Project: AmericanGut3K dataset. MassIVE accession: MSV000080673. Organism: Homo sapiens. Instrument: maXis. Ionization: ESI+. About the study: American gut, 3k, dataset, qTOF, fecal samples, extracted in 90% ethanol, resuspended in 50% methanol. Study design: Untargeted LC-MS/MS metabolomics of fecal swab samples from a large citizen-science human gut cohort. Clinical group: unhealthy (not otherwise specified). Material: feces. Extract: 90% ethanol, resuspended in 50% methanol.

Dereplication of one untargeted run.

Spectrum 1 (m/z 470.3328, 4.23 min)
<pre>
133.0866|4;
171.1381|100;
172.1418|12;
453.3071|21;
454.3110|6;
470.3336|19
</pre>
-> Ion C22H48NO9+, likely [M+NH4]+ of C22H44O9; structure open. Estimated probability 0.99.
Chance of each structure for C22H44O9 [M+NH4]+: CCCCCCCC(=O)OCCOCCOCCOCCOCCOCCOCCO 0.49 | CCCCC(CC)C(=O)OCCOCCOCCOCCOCCOCCOCCO 0.25 | none of these 0.26
Peak formulas, by exact mass: 171.1381 C10H19O2+ | 453.3071 C22H45O9+ (loss of NH3) | 470.3336 C22H48NO9+ precursor

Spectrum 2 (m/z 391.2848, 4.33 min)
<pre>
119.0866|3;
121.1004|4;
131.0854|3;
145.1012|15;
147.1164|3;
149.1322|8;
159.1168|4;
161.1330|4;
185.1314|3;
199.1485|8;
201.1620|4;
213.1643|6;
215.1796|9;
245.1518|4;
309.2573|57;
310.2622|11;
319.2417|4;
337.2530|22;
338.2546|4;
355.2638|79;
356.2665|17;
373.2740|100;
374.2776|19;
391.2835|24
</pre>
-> 12-Ketolithocholic acid, C24H38O4, [M+H]+, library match (level 2). SMILES CC(CCC(=O)O)C1CCC2C3CCC4CC(O)CCC4(C)C3CC(=O)C12C.
Peak formulas, by exact mass: 145.1012 C11H13+ | 149.1322 C11H17+ | 161.1330 C12H17+ | 199.1485 C15H19+ | 201.1620 C15H21+ | 213.1643 C16H21+ | 215.1796 C16H23+ | 245.1518 C16H21O2+ | 309.2573 C23H33+ (loss of CH6O4) | 319.2417 C24H31+ (loss of H8O4) | 337.2530 C24H33O+ (loss of 3 H2O) | 355.2638 C24H35O2+ (loss of 2 H2O) | 373.2740 C24H37O3+ (loss of H2O) | 391.2835 C24H39O4+ precursor

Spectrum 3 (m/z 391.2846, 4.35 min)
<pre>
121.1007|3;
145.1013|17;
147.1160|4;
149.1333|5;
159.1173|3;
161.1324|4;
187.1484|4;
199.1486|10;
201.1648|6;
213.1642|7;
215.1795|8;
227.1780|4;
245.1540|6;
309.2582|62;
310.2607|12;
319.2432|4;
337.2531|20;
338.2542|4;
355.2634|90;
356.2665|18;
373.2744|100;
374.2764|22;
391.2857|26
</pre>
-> [M+H]+ of 12-Ketolithocholic acid (C24H38O4); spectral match. CC(CCC(=O)O)C1CCC2C3CCC4CC(O)CCC4(C)C3CC(=O)C12C.
Peak formulas, by exact mass: 145.1013 C11H13+ | 161.1324 C12H17+ | 199.1486 C15H19+ | 213.1642 C16H21+ | 215.1795 C16H23+ | 227.1780 C17H23+ | 245.1540 C16H21O2+ | 309.2582 C23H33+ (loss of CH6O4) | 319.2432 C24H31+ (loss of H8O4) | 337.2531 C24H33O+ (loss of 3 H2O) | 355.2634 C24H35O2+ (loss of 2 H2O) | 373.2744 C24H37O3+ (loss of H2O) | 391.2857 C24H39O4+ precursor

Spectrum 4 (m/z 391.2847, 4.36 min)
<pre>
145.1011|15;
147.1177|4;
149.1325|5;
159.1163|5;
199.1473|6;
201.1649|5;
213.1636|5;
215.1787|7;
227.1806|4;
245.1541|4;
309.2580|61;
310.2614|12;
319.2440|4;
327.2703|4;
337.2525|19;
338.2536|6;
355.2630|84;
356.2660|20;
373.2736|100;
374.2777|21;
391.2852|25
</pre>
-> C24H38O4, seen as [M+H]+. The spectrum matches 12-Ketolithocholic acid, CC(CCC(=O)O)C1CCC2C3CCC4CC(O)CCC4(C)C3CC(=O)C12C (MSI level 2).
Peak formulas, by exact mass: 145.1011 C11H13+ | 149.1325 C11H17+ | 199.1473 C15H19+ | 213.1636 C16H21+ | 215.1787 C16H23+ | 245.1541 C16H21O2+ | 309.2580 C23H33+ (loss of CH6O4) | 337.2525 C24H33O+ (loss of 3 H2O) | 355.2630 C24H35O2+ (loss of 2 H2O) | 373.2736 C24H37O3+ (loss of H2O) | 391.2852 C24H39O4+ precursor

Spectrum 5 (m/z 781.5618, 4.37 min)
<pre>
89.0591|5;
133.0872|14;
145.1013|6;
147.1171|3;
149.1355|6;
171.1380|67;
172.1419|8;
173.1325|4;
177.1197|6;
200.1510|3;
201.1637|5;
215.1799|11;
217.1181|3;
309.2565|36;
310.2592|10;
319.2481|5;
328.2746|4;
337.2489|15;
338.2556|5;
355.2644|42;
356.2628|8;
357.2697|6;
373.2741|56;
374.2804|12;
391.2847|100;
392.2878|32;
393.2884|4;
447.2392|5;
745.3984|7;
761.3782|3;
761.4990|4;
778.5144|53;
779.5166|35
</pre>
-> Ion formula C48H77O8+; adduct and structure open. Estimated probability 0.94.
Peak formulas, by exact mass: 145.1013 C11H13+ | 171.1380 C10H19O2+ | 201.1637 C15H21+ | 215.1799 C16H23+ | 309.2565 C23H33+ | 319.2481 C17H35O5+ | 355.2644 C24H35O2+ | 373.2741 C24H37O3+ | 391.2847 C24H39O4+ | 447.2392 C25H35O7+

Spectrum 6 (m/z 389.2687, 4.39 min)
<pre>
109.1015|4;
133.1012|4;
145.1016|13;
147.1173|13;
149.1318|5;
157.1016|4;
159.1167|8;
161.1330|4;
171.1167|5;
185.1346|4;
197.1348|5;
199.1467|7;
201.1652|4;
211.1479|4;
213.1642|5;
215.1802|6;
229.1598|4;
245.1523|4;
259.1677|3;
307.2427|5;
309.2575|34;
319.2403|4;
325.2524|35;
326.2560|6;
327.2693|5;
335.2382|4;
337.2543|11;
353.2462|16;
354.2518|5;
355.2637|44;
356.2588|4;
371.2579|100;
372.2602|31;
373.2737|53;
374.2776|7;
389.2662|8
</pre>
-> Ion formula C24H37O4+; adduct and structure open. Estimated probability 1.00.
Peak formulas, by exact mass: 145.1016 C11H13+ | 147.1173 C11H15+ | 149.1318 C11H17+ | 159.1167 C12H15+ | 171.1167 C13H15+ | 199.1467 C15H19+ | 213.1642 C16H21+ | 215.1802 C16H23+ | 307.2427 C23H31+ (loss of CH6O4) | 309.2575 C23H33+ (loss of CH4O4) | 325.2524 C23H33O+ (loss of CH2O2 + H2O) | 327.2693 C23H35O+ (loss of CH2O3) | 353.2462 C24H33O2+ (loss of 2 H2O) | 371.2579 C24H35O3+ (loss of H2O) | 389.2662 C24H37O4+ precursor

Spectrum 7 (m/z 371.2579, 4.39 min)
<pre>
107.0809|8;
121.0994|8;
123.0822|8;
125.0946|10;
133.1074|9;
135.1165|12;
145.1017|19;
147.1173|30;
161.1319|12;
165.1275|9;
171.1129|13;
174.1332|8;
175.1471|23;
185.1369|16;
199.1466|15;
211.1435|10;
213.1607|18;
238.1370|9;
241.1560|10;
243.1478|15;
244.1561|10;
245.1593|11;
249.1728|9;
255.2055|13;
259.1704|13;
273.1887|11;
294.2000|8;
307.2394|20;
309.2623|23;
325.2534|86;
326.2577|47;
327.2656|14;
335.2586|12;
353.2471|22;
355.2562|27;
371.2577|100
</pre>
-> Ion formula C24H35O3+; adduct and structure open. Estimated probability 1.00.
Peak formulas, by exact mass: 135.1165 C10H15+ | 145.1017 C11H13+ | 147.1173 C11H15+ | 161.1319 C12H17+ | 165.1275 C11H17O+ | 175.1471 C13H19+ | 199.1466 C15H19+ | 259.1704 C17H23O2+ | 307.2394 C23H31+ (loss of CH2O2 + H2O) | 325.2534 C23H33O+ (loss of CH2O2) | 326.2577 C23H34O+• | 327.2656 C23H35O+ (loss of CO2) | 353.2471 C24H33O2+ (loss of H2O) | 371.2577 C24H35O3+ precursor

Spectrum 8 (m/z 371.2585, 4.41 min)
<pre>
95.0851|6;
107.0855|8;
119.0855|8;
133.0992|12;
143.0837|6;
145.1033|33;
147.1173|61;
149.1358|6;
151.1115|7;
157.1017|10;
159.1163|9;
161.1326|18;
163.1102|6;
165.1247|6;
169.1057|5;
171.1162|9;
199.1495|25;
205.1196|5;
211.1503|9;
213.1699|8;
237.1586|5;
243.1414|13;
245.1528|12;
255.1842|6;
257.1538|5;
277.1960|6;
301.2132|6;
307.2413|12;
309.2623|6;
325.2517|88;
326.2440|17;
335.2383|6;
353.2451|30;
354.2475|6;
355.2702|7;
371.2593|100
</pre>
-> Ion formula C24H35O3+; adduct and structure open. Class: Steroids and steroid derivatives. Estimated probability 1.00.
Chance of each structure for C24H34O3 [M+H]+: CC(CCC(=O)O)C1CCC2C3C=CC4C=CCCC4(C)C3CC(=O)C12C (in silico) 0.10 | 3-Oxo-5beta-chola-8(14),11-dien-24-oic Acid, CC(CCC(=O)O)C1CCC2=C3CCC4CC(=O)CCC4(C)C3C=CC21C 0.04 | none of these 0.86
Peak formulas, by exact mass: 95.0851 C7H11+ | 107.0855 C8H11+ | 119.0855 C9H11+ | 147.1173 C11H15+ | 151.1115 C10H15O+ | 157.1017 C12H13+ | 159.1163 C12H15+ | 161.1326 C12H17+ | 171.1162 C13H15+ | 245.1528 C16H21O2+ | 257.1538 C17H21O2+ | 277.1960 C21H25+ (loss of C3H10O3) | 307.2413 C23H31+ (loss of CH2O2 + H2O) | 325.2517 C23H33O+ (loss of CH2O2) | 335.2383 C24H31O+ (loss of 2 H2O) | 353.2451 C24H33O2+ (loss of H2O) | 371.2593 C24H35O3+ precursor

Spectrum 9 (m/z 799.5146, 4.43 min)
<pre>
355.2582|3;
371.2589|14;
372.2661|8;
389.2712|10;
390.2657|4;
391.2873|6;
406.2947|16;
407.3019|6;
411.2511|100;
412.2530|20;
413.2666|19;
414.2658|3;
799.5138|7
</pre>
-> Ion formula C48H72NaO8+; adduct and structure open. Class: Steroids and steroid derivatives. Estimated probability 1.00.
Peak formulas, by exact mass: 371.2589 C24H35O3+ | 407.3019 C21H43O7+ | 799.5138 C48H72NaO8+ precursor

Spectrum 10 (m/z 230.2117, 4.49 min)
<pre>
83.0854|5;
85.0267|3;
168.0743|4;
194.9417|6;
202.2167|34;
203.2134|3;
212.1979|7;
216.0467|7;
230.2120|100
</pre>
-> Ion formula C13H28NO2+; adduct and structure open. Estimated probability 0.91.
Peak formulas, by exact mass: 83.0854 C6H11+ | 202.2167 C12H28NO+ (loss of CO) | 230.2120 C13H28NO2+ precursor

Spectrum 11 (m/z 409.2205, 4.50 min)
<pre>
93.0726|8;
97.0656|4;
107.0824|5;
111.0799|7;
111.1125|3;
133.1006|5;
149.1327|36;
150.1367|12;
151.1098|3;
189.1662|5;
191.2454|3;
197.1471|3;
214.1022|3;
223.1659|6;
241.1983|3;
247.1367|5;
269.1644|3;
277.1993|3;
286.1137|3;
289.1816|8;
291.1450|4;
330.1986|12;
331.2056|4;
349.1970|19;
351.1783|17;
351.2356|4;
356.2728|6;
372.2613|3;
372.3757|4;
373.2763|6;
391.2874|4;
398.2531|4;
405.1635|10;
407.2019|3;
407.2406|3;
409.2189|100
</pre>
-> Ion C20H34NaO7+, likely [M+Na]+ of C20H34O7; structure open. Another ion of the same compound would help confirm this. Estimated probability 0.91.
Peak formulas, by exact mass: 97.0656 C6H9O+ | 111.0799 C7H11O+ | 149.1327 C11H17+ | 151.1098 C8H16NaO+ | 223.1659 C12H24NaO2+ | 277.1993 C14H29O5+ | 291.1450 C13H23O7+ | 349.1970 C18H30NaO5+ (loss of C2H4O2) | 409.2189 C20H34NaO7+ precursor

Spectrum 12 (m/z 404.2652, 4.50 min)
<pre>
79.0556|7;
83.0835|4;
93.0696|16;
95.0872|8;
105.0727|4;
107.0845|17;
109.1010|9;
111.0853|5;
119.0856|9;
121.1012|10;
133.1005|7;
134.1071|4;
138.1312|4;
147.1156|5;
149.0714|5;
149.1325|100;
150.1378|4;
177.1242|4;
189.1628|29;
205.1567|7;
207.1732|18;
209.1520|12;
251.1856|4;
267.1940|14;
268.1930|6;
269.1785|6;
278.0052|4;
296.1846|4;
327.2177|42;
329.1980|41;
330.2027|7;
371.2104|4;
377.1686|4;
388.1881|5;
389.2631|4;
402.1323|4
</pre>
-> Ion C20H38NO7+, likely [M+NH4]+ of C20H34O7; structure open. Estimated probability 0.95.
Peak formulas, by exact mass: 93.0696 C7H9+ | 107.0845 C8H11+ | 109.1010 C8H13+ | 119.0856 C9H11+ | 121.1012 C9H13+ | 147.1156 C11H15+ | 149.1325 C11H17+ | 189.1628 C14H21+ | 207.1732 C14H23O+ | 209.1520 C13H21O2+ | 251.1856 C12H27O5+ | 267.1940 C16H27O3+ | 327.2177 C18H31O5+ (loss of C2H7NO2)

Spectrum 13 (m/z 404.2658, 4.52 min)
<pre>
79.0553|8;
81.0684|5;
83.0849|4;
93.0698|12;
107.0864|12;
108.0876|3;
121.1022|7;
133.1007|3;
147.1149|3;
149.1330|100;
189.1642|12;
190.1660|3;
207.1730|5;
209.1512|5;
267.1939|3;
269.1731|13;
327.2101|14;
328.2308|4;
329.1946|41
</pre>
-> Ion C20H38NO7+, likely [M+NH4]+ of C20H34O7; structure open. Estimated probability 0.94.
Peak formulas, by exact mass: 93.0698 C7H9+ | 149.1330 C11H17+ | 189.1642 C14H21+ | 207.1730 C14H23O+ | 269.1731 C15H25O4+ | 329.1946 C17H29O6+ (loss of C3H9NO)

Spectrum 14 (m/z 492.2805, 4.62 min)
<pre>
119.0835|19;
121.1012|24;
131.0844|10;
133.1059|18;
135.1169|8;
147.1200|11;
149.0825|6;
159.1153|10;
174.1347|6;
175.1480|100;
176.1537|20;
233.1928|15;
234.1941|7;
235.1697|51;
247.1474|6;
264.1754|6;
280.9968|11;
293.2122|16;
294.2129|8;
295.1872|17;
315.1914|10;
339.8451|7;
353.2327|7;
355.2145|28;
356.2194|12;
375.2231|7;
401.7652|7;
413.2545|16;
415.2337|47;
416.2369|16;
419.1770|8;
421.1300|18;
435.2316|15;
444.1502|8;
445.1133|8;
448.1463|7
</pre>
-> Ion formula C23H42NO10+; adduct and structure open. Estimated probability 0.94.
Peak formulas, by exact mass: 121.1012 C9H13+ | 131.0844 C10H11+ | 135.1169 C10H15+ | 175.1480 C13H19+ | 235.1697 C15H23O2+ | 247.1474 C19H19+ | 264.1754 C19H22N+ | 293.2122 C18H29O3+ | 353.2327 C20H33O5+ | 355.2145 C22H29NO3+• | 413.2545 C22H37O7+ (loss of CH5NO3) | 415.2337 C21H35O8+ (loss of C2H7NO2)

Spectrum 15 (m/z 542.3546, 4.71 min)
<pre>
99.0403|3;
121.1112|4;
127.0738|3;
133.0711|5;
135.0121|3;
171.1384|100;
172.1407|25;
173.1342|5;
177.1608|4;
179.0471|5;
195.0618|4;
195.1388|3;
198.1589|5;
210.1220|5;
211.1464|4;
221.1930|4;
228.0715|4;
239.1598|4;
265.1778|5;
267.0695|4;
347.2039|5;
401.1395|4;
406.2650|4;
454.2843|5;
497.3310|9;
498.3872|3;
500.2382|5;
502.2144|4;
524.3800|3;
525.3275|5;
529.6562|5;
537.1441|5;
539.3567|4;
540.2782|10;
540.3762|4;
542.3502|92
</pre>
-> No confident match or formula.

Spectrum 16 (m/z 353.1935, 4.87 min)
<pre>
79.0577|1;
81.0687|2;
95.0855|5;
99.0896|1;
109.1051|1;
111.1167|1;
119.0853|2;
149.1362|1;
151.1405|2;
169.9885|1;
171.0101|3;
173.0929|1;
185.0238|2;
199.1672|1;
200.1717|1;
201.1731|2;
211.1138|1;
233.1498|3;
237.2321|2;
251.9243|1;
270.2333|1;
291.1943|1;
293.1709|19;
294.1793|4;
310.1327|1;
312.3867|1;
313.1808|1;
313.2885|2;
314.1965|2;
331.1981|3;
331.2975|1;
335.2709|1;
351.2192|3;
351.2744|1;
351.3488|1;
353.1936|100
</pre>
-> Ion formula C17H30NaO6+; adduct and structure open. Estimated probability 0.92.
Peak formulas, by exact mass: 81.0687 C6H9+ | 95.0855 C7H11+ | 111.1167 C8H15+ | 119.0853 C9H11+ | 173.0929 C10H14NaO+ | 233.1498 C13H22NaO2+ | 291.1943 C16H28NaO3+ (loss of CH2O3) | 293.1709 C15H26NaO4+ (loss of C2H4O2) | 353.1936 C17H30NaO6+ precursor

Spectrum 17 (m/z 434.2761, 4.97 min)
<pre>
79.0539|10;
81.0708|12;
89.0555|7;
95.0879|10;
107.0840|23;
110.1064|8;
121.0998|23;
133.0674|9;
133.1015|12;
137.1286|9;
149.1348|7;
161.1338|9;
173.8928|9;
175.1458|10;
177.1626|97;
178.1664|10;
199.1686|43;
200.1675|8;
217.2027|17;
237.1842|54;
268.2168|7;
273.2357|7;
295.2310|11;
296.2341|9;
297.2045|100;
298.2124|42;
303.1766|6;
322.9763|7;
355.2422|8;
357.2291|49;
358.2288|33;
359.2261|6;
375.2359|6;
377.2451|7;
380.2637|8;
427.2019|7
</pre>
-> Ion C21H40NO8+, likely [M+NH4]+ of C21H36O8; structure open. Estimated probability 0.93.
Chance of each structure for C21H36O8 [M+NH4]+: [7-acetyloxy-4,4-bis(3-acetyloxypropyl)heptyl] acetate, CC(=O)OCCCC(CCCOC(C)=O)(CCCOC(C)=O)CCCOC(C)=O 0.07 | [(2S,3S,4R)-2,3,4-triacetyloxytridecyl] acetate, CCCCCCCCCC(OC(C)=O)C(OC(C)=O)C(COC(C)=O)OC(C)=O 0.05 | none of these 0.88
Peak formulas, by exact mass: 79.0539 C6H7+ | 177.1626 C13H21+ | 199.1686 C12H23O2+ | 237.1842 C15H25O2+ | 297.2045 C17H29O4+ | 375.2359 C19H35O7+ (loss of C2H5NO) | 380.2637 C18H38NO7+ (loss of C3H2O)

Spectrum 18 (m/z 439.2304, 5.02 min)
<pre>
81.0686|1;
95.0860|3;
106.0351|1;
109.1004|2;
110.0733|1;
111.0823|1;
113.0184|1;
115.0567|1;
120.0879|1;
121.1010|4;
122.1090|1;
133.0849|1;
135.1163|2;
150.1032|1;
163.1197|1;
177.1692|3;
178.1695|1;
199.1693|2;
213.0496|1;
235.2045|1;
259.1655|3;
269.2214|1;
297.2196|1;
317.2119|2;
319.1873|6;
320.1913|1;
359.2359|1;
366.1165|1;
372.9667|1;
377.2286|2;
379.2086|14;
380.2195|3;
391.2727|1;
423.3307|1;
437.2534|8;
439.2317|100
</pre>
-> Ion C21H36NaO8+, likely [M+Na]+ of C21H36O8; structure open. Estimated probability 0.96.
Peak formulas, by exact mass: 95.0860 C7H11+ | 109.1004 C8H13+ | 121.1010 C9H13+ | 135.1163 C10H15+ | 199.1693 C12H23O2+ | 235.2045 C16H27O+ | 259.1655 C15H24NaO2+ | 297.2196 C19H30NaO+ | 317.2119 C20H29O3+ | 319.1873 C17H28NaO4+ | 377.2286 C20H34NaO5+ (loss of CH2O3) | 379.2086 C19H32NaO6+ (loss of C2H4O2) | 380.2195 C21H32O6+• | 439.2317 C21H36NaO8+ precursor
